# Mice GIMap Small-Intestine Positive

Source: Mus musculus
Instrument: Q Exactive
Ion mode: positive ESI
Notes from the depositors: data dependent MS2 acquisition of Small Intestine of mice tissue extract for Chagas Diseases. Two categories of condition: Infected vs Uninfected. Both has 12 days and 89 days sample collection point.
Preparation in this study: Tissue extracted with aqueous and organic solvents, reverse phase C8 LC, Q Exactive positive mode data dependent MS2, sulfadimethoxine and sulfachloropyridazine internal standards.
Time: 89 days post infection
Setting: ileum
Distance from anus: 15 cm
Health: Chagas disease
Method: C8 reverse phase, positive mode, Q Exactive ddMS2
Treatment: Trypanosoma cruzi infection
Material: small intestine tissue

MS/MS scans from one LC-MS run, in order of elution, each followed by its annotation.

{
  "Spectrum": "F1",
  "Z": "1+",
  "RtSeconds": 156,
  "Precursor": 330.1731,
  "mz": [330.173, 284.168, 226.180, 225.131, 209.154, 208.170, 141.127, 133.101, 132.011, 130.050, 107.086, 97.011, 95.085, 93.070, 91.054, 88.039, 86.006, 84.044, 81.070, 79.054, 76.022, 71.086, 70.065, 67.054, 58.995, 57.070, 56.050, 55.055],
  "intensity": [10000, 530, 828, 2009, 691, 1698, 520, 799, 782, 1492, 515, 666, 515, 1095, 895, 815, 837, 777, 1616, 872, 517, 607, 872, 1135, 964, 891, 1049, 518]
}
Best ion formula, uncertain: C16H28NO4S+. (p = 0.81).
Peak assignments: 330.173 precursor; 284.168 C15H26NO2S+; 226.180 C13H24NO2+; 225.131 C13H21OS+; 209.154 C13H21O2+; 208.170 C13H22NO+; 141.127 C9H17O+; 133.101 C10H13+; 132.011 C4H6NO2S+; 130.050 C5H8NO3+; 107.086 C8H11+; 97.011 C5H5S+; 95.085 C7H11+; 93.070 C7H9+; 91.054 C7H7+; 88.039 C3H6NO2+; 86.006 C3H4NS+; 84.044 C4H6NO+; 81.070 C6H9+; 79.054 C6H7+; 76.022 C2H6NS+; 71.086 C5H11+; 70.065 C4H8N+; 67.054 C5H7+; 58.995 C2H3S+; 57.070 C4H9+; 56.050 C3H6N+; 55.055 C4H7+

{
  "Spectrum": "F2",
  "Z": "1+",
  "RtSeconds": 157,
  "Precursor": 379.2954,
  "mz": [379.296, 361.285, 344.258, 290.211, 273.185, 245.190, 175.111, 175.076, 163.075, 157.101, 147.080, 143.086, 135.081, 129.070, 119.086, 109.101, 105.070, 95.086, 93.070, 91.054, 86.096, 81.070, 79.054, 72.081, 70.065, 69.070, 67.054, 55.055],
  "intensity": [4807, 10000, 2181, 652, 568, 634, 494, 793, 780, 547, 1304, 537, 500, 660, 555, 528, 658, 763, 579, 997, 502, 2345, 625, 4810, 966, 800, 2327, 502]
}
C22H39N2O3+; most likely C22H38N2O3 as [M+H]+. No structure assigned. (p = 0.74).
Peak assignments: 379.296 precursor; 361.285 C22H37N2O2+; 344.258 C22H34NO2+; 290.211 C18H28NO2+; 245.190 C17H25O+; 175.111 C12H15O+; 175.076 C11H11O2+; 163.075 C10H11O2+; 157.101 C12H13+; 147.080 C10H11O+; 143.086 C11H11+; 135.081 C9H11O+; 129.070 C10H9+; 119.086 C9H11+; 109.101 C8H13+; 105.070 C8H9+; 95.086 C7H11+; 93.070 C7H9+; 91.054 C7H7+; 86.096 C5H12N+; 81.070 C6H9+; 79.054 C6H7+; 72.081 C4H10N+; 70.065 C4H8N+; 69.070 C5H9+; 67.054 C5H7+; 55.055 C4H7+

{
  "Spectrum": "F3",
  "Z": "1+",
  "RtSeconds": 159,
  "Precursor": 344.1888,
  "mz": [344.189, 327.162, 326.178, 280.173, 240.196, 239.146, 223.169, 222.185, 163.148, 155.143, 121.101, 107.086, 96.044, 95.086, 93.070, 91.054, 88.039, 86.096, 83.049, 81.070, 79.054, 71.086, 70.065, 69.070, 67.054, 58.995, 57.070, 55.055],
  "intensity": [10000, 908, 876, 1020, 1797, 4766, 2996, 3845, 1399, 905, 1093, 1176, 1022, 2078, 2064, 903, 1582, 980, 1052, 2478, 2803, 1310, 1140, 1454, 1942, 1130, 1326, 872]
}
Best ion formula, uncertain: C17H30NO4S+. (p = 0.69).
Peak assignments: 344.189 precursor; 327.162 C17H27O4S+; 326.178 C17H28NO3S+; 280.173 C16H26NOS+; 240.196 C14H26NO2+; 239.146 C14H23OS+; 223.169 C14H23O2+; 222.185 C14H24NO+; 163.148 C12H19+; 155.143 C10H19O+; 121.101 C9H13+; 107.086 C8H11+; 96.044 C5H6NO+; 95.086 C7H11+; 93.070 C7H9+; 91.054 C7H7+; 88.039 C3H6NO2+; 86.096 C5H12N+; 83.049 C5H7O+; 81.070 C6H9+; 79.054 C6H7+; 71.086 C5H11+; 70.065 C4H8N+; 69.070 C5H9+; 67.054 C5H7+; 58.995 C2H3S+; 57.070 C4H9+; 55.055 C4H7+

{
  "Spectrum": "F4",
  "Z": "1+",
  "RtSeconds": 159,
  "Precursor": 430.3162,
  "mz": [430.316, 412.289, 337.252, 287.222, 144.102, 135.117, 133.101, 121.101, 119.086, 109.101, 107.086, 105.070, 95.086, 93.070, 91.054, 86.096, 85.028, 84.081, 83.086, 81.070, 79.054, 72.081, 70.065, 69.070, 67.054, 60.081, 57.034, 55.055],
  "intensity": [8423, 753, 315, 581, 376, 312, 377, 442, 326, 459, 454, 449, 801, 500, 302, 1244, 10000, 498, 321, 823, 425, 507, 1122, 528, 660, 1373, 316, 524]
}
Fragments are those of a acylcarnitine. Mass fits CAR 16:1;O2, C23H43NO6, as [M+H]+. Only the carbons, unsaturation and extra oxygens of the chain are known.
Peak assignments: 430.316 precursor; 287.222 C16H31O4+; 121.101 C9H13+; 109.101 C8H13+; 107.086 C8H11+; 105.070 C8H9+; 95.086 C7H11+; 93.070 C7H9+; 86.096 C5H12N+; 85.028 C4H5O2+; 84.081 C5H10N+; 81.070 C6H9+; 79.054 C6H7+; 72.081 C4H10N+; 70.065 C4H8N+; 69.070 C5H9+; 67.054 C5H7+; 60.081 C3H10N+; 55.055 C4H7+

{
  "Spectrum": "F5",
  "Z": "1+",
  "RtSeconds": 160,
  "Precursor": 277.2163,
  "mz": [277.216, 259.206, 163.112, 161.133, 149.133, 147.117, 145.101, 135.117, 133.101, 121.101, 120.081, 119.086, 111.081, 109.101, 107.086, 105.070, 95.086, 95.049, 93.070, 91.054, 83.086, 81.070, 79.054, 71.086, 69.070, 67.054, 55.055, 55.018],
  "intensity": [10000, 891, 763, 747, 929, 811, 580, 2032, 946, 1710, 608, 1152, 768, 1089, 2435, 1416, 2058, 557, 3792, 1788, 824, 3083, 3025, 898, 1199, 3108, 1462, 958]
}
The ion is best explained as C18H29O2+.
Peak assignments: 277.216 precursor; 259.206 C18H27O+; 163.112 C11H15O+; 161.133 C12H17+; 149.133 C11H17+; 147.117 C11H15+; 145.101 C11H13+; 135.117 C10H15+; 133.101 C10H13+; 121.101 C9H13+; 119.086 C9H11+; 111.081 C7H11O+; 109.101 C8H13+; 107.086 C8H11+; 105.070 C8H9+; 95.086 C7H11+; 95.049 C6H7O+; 93.070 C7H9+; 91.054 C7H7+; 83.086 C6H11+; 81.070 C6H9+; 79.054 C6H7+; 71.086 C5H11+; 69.070 C5H9+; 67.054 C5H7+; 55.055 C4H7+; 55.018 C3H3O+

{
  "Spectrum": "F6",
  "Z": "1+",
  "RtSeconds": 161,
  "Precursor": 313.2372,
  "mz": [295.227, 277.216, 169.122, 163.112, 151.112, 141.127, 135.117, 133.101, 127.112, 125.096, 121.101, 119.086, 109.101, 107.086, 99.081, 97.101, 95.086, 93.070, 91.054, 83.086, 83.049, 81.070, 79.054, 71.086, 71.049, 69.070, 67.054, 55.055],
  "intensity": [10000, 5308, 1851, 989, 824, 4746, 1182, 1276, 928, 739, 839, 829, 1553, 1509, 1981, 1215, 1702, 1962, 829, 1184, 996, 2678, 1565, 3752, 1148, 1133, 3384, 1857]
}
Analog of FA 18:3;O; mass difference +18.0106, +H2O. That gives C18H33O4+. The scaffold is a hypothesis.
Peak assignments: 295.227 C18H31O3+; 277.216 C18H29O2+; 169.122 C10H17O2+; 163.112 C11H15O+; 151.112 C10H15O+; 141.127 C9H17O+; 135.117 C10H15+; 133.101 C10H13+; 127.112 C8H15O+; 125.096 C8H13O+; 121.101 C9H13+; 119.086 C9H11+; 109.101 C8H13+; 107.086 C8H11+; 99.081 C6H11O+; 97.101 C7H13+; 95.086 C7H11+; 93.070 C7H9+; 91.054 C7H7+; 83.086 C6H11+; 83.049 C5H7O+; 81.070 C6H9+; 79.054 C6H7+; 71.086 C5H11+; 71.049 C4H7O+; 69.070 C5H9+; 67.054 C5H7+; 55.055 C4H7+

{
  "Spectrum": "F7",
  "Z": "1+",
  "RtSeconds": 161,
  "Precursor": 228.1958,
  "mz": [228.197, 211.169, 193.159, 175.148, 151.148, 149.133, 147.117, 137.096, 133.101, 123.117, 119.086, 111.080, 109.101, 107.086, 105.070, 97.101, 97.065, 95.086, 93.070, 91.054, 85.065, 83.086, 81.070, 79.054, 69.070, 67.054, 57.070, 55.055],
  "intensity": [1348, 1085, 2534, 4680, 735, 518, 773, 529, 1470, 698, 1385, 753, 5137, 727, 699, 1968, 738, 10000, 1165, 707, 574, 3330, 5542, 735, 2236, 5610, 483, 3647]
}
The ion is C13H26NO2+. (p = 1.00).
Peak assignments: 228.197 precursor; 211.169 C13H23O2+; 193.159 C13H21O+; 175.148 C13H19+; 151.148 C11H19+; 149.133 C11H17+; 147.117 C11H15+; 133.101 C10H13+; 123.117 C9H15+; 119.086 C9H11+; 111.080 C7H11O+; 109.101 C8H13+; 107.086 C8H11+; 105.070 C8H9+; 97.101 C7H13+; 97.065 C6H9O+; 95.086 C7H11+; 93.070 C7H9+; 91.054 C7H7+; 85.065 C5H9O+; 83.086 C6H11+; 81.070 C6H9+; 79.054 C6H7+; 69.070 C5H9+; 67.054 C5H7+; 57.070 C4H9+; 55.055 C4H7+

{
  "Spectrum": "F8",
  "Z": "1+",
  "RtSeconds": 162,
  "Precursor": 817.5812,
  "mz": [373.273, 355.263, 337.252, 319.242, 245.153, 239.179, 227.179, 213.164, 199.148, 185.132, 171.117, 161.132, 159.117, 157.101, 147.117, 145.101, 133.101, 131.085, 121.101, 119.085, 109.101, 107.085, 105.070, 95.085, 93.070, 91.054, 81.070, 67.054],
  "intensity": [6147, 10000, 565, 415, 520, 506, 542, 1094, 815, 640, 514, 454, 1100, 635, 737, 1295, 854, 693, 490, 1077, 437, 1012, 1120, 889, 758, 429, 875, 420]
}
The ion is C48H81O10+. Class: Steroids and steroid derivatives. (p = 1.00).
Peak assignments: 373.273 C24H37O3+; 355.263 C24H35O2+; 337.252 C24H33O+; 319.242 C24H31+; 245.153 C16H21O2+; 239.179 C18H23+; 227.179 C17H23+; 213.164 C16H21+; 199.148 C15H19+; 185.132 C14H17+; 171.117 C13H15+; 161.132 C12H17+; 159.117 C12H15+; 157.101 C12H13+; 147.117 C11H15+; 145.101 C11H13+; 133.101 C10H13+; 131.085 C10H11+; 121.101 C9H13+; 119.085 C9H11+; 109.101 C8H13+; 107.085 C8H11+; 105.070 C8H9+; 95.085 C7H11+; 93.070 C7H9+; 91.054 C7H7+; 81.070 C6H9+; 67.054 C5H7+
Ranked candidates for C24H40O5 [2M+H]+: cholic acid, CC(CCC(=O)O)C1CCC2C3C(O)CC4CC(O)CCC4(C)C3CC(O)C12C (0.30); not listed (0.70)

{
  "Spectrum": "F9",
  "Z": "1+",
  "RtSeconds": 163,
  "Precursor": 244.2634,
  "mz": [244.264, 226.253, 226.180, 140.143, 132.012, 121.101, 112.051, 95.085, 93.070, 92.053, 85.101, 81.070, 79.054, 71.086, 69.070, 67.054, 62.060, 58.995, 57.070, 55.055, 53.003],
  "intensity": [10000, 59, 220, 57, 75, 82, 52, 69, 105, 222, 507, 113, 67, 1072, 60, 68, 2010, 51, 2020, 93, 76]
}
C15H34NO+; most likely C15H33NO as [M+H]+. No structure assigned. (p = 0.97).
Peak assignments: 244.264 precursor; 85.101 C6H13+; 81.070 C6H9+; 71.086 C5H11+; 62.060 C2H8NO+; 57.070 C4H9+; 55.055 C4H7+
Ranked candidates for C15H33NO [M+H]+: 2-(tridecan-2-ylamino)ethanol, CCCCCCCCCCCC(C)NCCO (0.15); not listed (0.85)

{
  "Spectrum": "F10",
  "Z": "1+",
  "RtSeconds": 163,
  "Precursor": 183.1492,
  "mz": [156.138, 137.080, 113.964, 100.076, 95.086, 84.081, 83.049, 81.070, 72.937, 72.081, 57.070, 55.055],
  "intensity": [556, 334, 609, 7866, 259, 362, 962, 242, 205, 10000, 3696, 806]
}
The ion is C10H19N2O+. (p = 1.00).
Peak assignments: 156.138 C9H18NO+; 100.076 C5H10NO+; 83.049 C5H7O+; 72.081 C4H10N+; 57.070 C4H9+; 55.055 C4H7+

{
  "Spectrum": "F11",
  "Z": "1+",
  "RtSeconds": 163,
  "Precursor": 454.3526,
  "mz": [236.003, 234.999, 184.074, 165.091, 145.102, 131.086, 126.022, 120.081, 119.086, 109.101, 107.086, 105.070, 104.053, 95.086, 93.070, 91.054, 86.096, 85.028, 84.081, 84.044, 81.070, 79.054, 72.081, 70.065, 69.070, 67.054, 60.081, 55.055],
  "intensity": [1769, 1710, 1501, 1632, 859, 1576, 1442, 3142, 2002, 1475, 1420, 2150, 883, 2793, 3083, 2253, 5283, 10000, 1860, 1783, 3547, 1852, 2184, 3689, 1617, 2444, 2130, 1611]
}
Level 3: CAR 19:2;O | C26H47NO5 | [M+H]+. The places of the oxygens and of any double bond are not determined.
Peak assignments: 184.074 C9H12O4+•; 165.091 C10H13O2+; 145.102 C11H13+; 131.086 C10H11+; 120.081 C8H10N+; 119.086 C9H11+; 109.101 C8H13+; 107.086 C8H11+; 105.070 C8H9+; 95.086 C7H11+; 93.070 C7H9+; 91.054 C7H7+; 86.096 C5H12N+; 85.028 C4H5O2+; 84.081 C5H10N+; 84.044 C4H6NO+; 81.070 C6H9+; 79.054 C6H7+; 72.081 C4H10N+; 70.065 C4H8N+; 69.070 C5H9+; 67.054 C5H7+; 60.081 C3H10N+; 55.055 C4H7+

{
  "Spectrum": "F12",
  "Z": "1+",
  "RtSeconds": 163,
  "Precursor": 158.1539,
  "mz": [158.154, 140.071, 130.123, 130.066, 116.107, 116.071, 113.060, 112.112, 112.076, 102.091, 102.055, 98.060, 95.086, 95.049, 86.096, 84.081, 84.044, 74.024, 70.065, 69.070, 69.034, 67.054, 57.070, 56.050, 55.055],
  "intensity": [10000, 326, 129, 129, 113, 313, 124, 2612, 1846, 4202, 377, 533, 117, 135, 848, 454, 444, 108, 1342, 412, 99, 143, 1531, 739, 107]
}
C9H20NO+; most likely C9H19NO as [M+H]+. No structure assigned. (p = 0.99).
Peak assignments: 158.154 precursor; 112.112 C7H14N+; 102.091 C5H12NO+; 86.096 C5H12N+; 84.081 C5H10N+; 70.065 C4H8N+; 69.070 C5H9+; 57.070 C4H9+; 56.050 C3H6N+
Ranked candidates for C9H19NO [M+H]+: N,N-dibutylformamide, CCCCN(C=O)CCCC (0.12); N-(2-methylpropyl)pentanamide, CCCCC(=O)NCC(C)C (0.04); not listed (0.84)

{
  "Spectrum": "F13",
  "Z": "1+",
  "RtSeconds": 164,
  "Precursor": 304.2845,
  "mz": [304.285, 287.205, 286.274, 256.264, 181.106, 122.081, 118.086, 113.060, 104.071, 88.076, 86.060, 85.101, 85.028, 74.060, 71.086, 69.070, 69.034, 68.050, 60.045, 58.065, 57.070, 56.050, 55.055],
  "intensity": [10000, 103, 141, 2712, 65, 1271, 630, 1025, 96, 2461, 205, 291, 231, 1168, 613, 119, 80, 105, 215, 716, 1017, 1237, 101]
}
The ion is C17H38NO3+. Class: Organonitrogen compounds. (p = 0.98).
Peak assignments: 304.285 precursor; 286.274 C17H36NO2+; 256.264 C16H34NO+; 122.081 C4H12NO3+; 118.086 C5H12NO2+; 113.060 C6H9O2+; 88.076 C4H10NO+; 86.060 C4H8NO+; 85.101 C6H13+; 85.028 C4H5O2+; 74.060 C3H8NO+; 71.086 C5H11+; 69.070 C5H9+; 60.045 C2H6NO+; 58.065 C3H8N+; 57.070 C4H9+; 56.050 C3H6N+

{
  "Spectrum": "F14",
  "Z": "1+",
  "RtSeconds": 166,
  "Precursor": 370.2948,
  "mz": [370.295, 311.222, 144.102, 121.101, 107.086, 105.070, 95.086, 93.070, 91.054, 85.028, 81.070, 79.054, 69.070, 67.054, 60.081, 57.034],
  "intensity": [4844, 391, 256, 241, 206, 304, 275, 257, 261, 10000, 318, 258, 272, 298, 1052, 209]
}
CAR 14:1, C21H39NO4, [M+H]+; acylcarnitine by its class-specific fragments.
Peak assignments: 370.295 precursor; 85.028 C4H5O2+; 60.081 C3H10N+

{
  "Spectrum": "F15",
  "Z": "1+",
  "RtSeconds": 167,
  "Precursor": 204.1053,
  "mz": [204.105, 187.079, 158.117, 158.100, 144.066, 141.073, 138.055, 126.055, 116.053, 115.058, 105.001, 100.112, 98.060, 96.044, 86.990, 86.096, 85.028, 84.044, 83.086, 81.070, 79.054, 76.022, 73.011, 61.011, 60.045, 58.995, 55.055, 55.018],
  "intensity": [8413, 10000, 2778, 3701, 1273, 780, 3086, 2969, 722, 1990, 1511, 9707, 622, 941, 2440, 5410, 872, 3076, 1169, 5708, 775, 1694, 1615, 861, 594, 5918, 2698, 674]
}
C9H18NO2S+; most likely C9H17NO2S as [M+H]+. No structure assigned. Class: Carboxylic acids and derivatives. (p = 0.97).
Peak assignments: 204.105 precursor; 187.079 C9H15O2S+; 158.117 C8H16NO2+; 158.100 C8H16NS+; 141.073 C8H13S+; 126.055 C6H8NO2+; 116.053 C5H10NS+; 115.058 C6H11S+; 105.001 C3H5O2S+; 100.112 C6H14N+; 98.060 C5H8NO+; 96.044 C5H6NO+; 86.990 C3H3OS+; 86.096 C5H12N+; 85.028 C4H5O2+; 84.044 C4H6NO+; 83.086 C6H11+; 81.070 C6H9+; 79.054 C6H7+; 76.022 C2H6NS+; 73.011 C3H5S+; 61.011 C2H5S+; 60.045 C2H6NO+; 58.995 C2H3S+; 55.055 C4H7+; 55.018 C3H3O+
Ranked candidates for C9H17NO2S [M+H]+: 2-pentyl-1,3-thiazolidine-4-carboxylic acid, CCCCCC1NC(C(=O)O)CS1 (0.37); 2-pentan-2-yl-1,3-thiazolidine-4-carboxylic acid, CCCC(C)C1NC(C(=O)O)CS1 (0.06); CC(C)CCC1NC(C(=O)O)CS1 (in silico) (0.03); not listed (0.54)

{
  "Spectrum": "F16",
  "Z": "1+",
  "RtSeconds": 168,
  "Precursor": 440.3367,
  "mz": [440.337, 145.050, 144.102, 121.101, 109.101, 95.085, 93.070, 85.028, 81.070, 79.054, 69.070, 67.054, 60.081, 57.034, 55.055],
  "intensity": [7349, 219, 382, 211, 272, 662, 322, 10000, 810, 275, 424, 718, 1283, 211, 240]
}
acylcarnitine; CAR 18:2;O; C25H45NO5; [M+H]+. The places of the oxygens and of any double bond are not determined.
Peak assignments: 440.337 precursor; 95.085 C7H11+; 85.028 C4H5O2+; 81.070 C6H9+; 69.070 C5H9+; 67.054 C5H7+; 60.081 C3H10N+

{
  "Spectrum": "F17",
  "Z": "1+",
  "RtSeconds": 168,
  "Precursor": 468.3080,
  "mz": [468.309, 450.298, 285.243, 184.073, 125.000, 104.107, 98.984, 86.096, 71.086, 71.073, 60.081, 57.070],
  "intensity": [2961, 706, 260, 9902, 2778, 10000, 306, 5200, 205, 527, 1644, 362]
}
lysophosphatidylcholine; LPC 14:0; C22H46NO7P; [M+H]+.
Peak assignments: 468.309 precursor; 450.298 C22H45NO6P+; 184.073 C5H15NO4P+; 125.000 C2H6O4P+; 104.107 C5H14NO+; 86.096 C5H12N+; 60.081 C3H10N+

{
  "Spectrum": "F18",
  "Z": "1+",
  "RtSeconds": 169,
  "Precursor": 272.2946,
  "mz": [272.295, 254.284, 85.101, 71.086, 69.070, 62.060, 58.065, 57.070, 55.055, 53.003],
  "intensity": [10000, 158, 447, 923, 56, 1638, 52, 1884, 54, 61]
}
C17H38NO+; most likely C17H37NO as [M+H]+. No structure assigned. (p = 0.99).
Peak assignments: 272.295 precursor; 254.284 C17H36N+; 85.101 C6H13+; 71.086 C5H11+; 62.060 C2H8NO+; 57.070 C4H9+
Ranked candidates for C17H37NO [M+H]+: CCCCCCCCCCCCCC(C)NCCO (in silico) (0.12); 2-pentadecoxyethanamine, CCCCCCCCCCCCCCCOCCN (0.10); not listed (0.78)

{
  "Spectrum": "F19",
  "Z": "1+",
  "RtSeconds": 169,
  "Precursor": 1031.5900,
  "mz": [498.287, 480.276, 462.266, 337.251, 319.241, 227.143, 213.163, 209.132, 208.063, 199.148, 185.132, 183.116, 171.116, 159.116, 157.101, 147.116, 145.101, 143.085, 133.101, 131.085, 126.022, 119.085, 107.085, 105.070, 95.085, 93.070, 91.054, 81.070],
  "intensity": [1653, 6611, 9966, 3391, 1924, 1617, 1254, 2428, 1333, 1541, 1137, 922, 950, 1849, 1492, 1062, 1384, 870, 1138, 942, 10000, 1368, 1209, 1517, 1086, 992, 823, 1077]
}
The ion is C52H91N2O14S2+. Class: Steroids and steroid derivatives. (p = 1.00).
Peak assignments: 227.143 C16H19O+; 213.163 C16H21+; 208.063 C7H14NO4S+; 199.148 C15H19+; 185.132 C14H17+; 183.116 C14H15+; 171.116 C13H15+; 159.116 C12H15+; 157.101 C12H13+; 147.116 C11H15+; 145.101 C11H13+; 143.085 C11H11+; 133.101 C10H13+; 131.085 C10H11+; 126.022 C2H8NO3S+; 119.085 C9H11+; 107.085 C8H11+; 105.070 C8H9+; 95.085 C7H11+; 93.070 C7H9+; 91.054 C7H7+; 81.070 C6H9+
Ranked candidates for C26H45NO7S [2M+H]+: taurohyocholic acid, CC(CCC(=O)NCCS(=O)(=O)O)C1CCC2C3C(O)C(O)C4CC(O)CCC4(C)C3CCC12C (0.30); not listed (0.70)

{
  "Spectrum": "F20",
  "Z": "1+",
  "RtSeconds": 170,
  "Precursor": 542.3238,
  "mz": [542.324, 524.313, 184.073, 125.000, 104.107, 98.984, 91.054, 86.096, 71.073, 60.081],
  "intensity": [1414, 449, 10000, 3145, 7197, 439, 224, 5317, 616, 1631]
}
Fragments are those of a lysophosphatidylcholine. Mass fits LPC 20:5, C28H48NO7P, as [M+H]+.
Peak assignments: 542.324 precursor; 524.313 C28H47NO6P+; 184.073 C5H15NO4P+; 125.000 C2H6O4P+; 104.107 C5H14NO+; 98.984 H4O4P+; 86.096 C5H12N+; 60.081 C3H10N+

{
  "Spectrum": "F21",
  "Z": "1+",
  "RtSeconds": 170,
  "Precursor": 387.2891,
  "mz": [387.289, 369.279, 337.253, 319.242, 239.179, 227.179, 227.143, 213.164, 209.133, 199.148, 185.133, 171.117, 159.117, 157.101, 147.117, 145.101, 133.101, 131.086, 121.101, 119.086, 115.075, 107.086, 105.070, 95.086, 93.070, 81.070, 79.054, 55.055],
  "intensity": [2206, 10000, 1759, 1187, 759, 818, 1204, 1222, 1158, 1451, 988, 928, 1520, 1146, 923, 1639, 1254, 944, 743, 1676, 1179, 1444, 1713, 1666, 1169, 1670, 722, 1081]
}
The ion is C25H39O3+. Class: Steroids and steroid derivatives. (p = 1.00).
Peak assignments: 387.289 precursor; 369.279 C25H37O2+; 337.253 C24H33O+; 319.242 C24H31+; 239.179 C18H23+; 227.179 C17H23+; 227.143 C16H19O+; 213.164 C16H21+; 209.133 C16H17+; 199.148 C15H19+; 185.133 C14H17+; 171.117 C13H15+; 159.117 C12H15+; 157.101 C12H13+; 147.117 C11H15+; 145.101 C11H13+; 133.101 C10H13+; 131.086 C10H11+; 121.101 C9H13+; 119.086 C9H11+; 115.075 C6H11O2+; 107.086 C8H11+; 105.070 C8H9+; 95.086 C7H11+; 93.070 C7H9+; 81.070 C6H9+; 79.054 C6H7+; 55.055 C4H7+

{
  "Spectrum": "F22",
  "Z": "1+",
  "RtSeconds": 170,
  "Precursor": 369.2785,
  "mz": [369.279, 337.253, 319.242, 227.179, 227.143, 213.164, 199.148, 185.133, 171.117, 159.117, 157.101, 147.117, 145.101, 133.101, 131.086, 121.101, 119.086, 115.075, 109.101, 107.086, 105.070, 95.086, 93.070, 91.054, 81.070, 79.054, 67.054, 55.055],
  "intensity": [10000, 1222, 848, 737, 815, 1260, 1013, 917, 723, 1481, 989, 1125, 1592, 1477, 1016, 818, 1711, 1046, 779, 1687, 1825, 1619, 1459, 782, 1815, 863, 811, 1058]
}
The ion is C25H37O2+. Class: Steroids and steroid derivatives. (p = 0.99).
Peak assignments: 369.279 precursor; 337.253 C24H33O+; 319.242 C24H31+; 227.179 C17H23+; 227.143 C16H19O+; 213.164 C16H21+; 199.148 C15H19+; 185.133 C14H17+; 171.117 C13H15+; 159.117 C12H15+; 157.101 C12H13+; 147.117 C11H15+; 145.101 C11H13+; 133.101 C10H13+; 131.086 C10H11+; 121.101 C9H13+; 119.086 C9H11+; 115.075 C6H11O2+; 109.101 C8H13+; 107.086 C8H11+; 105.070 C8H9+; 95.086 C7H11+; 93.070 C7H9+; 91.054 C7H7+; 81.070 C6H9+; 79.054 C6H7+; 67.054 C5H7+; 55.055 C4H7+
